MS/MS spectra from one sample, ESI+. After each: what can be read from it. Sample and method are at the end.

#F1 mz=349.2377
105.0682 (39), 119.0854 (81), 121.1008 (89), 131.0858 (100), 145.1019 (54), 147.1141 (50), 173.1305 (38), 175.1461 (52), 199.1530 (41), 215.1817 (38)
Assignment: The ion is C21H33O4+. Confidence 0.98. It comes off at 347 s.
Fragment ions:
  m/z 215.1817 C16H23+
  m/z 175.1461 C13H19+
  m/z 173.1305 C13H17+
  m/z 145.1019 C11H13+
  m/z 131.0858 C10H11+
  m/z 121.1008 C9H13+
  m/z 119.0854 C9H11+
  m/z 105.0682 C8H9+

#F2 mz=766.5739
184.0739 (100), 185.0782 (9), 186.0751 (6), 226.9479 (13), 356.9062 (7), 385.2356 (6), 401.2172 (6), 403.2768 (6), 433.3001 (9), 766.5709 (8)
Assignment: The ion is C44H81NO7P+. Class: Glycerophospholipids. Confidence 0.98. It comes off at 520 s.
Fragment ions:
  m/z 766.5709 C44H81NO7P+ precursor
  m/z 186.0751 C8H12NO4+

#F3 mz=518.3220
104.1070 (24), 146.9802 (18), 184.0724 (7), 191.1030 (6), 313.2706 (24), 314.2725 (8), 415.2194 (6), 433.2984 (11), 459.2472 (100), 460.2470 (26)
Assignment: [M+Na]+ of LPC 16:0, C24H50NO7P. Confidence 0.91. It comes off at 375 s.
Fragment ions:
  m/z 460.2470 C20H40NNaO7P+ (C4H10 lost)
  m/z 459.2472 C21H41NaO7P+ (C3H9N lost)
  m/z 415.2194 C19H37NaO6P+
  m/z 313.2706 C19H37O3+
  m/z 104.1070 C5H14NO+

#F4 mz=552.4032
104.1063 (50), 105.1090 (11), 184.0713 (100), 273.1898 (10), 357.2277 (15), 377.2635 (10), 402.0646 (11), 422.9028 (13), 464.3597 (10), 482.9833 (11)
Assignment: The ion is C28H59NO7P+. Class: Glycerophospholipids. Confidence 0.94. It comes off at 447 s.
Fragment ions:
  m/z 184.0713 C5H15NO4P+
  m/z 104.1063 C5H14NO+

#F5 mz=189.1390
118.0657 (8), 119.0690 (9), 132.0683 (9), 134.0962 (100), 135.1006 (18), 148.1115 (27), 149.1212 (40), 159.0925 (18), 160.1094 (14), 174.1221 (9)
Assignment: The ion is C12H17N2+. Confidence 0.99. It comes off at 724 s.
Fragment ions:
  m/z 159.0925 C10H11N2+ (C2H6 lost)
  m/z 148.1115 C10H14N+ (C2H3N lost)
  m/z 134.0962 C9H12N+ (C3H5N lost)
  m/z 118.0657 C8H8N+ (C4H9N lost)

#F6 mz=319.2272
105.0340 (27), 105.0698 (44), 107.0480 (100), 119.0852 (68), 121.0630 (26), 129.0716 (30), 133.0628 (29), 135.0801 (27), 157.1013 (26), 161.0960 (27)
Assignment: The ion is C20H31O3+. Confidence 0.98. It comes off at 406 s.
Fragment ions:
  m/z 161.0960 C11H13O+
  m/z 157.1013 C12H13+
  m/z 135.0801 C9H11O+
  m/z 129.0716 C10H9+
  m/z 121.0630 C8H9O+
  m/z 119.0852 C9H11+
  m/z 107.0480 C7H7O+
  m/z 105.0698 C8H9+
  m/z 105.0340 C7H5O+

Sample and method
Sample origin: Acropora yongei
Acquired on: maXis
Method: C18 UPLC, positive ESI, maXis Q-TOF
Extract: 70% methanol
Material: coral tissue extract
Data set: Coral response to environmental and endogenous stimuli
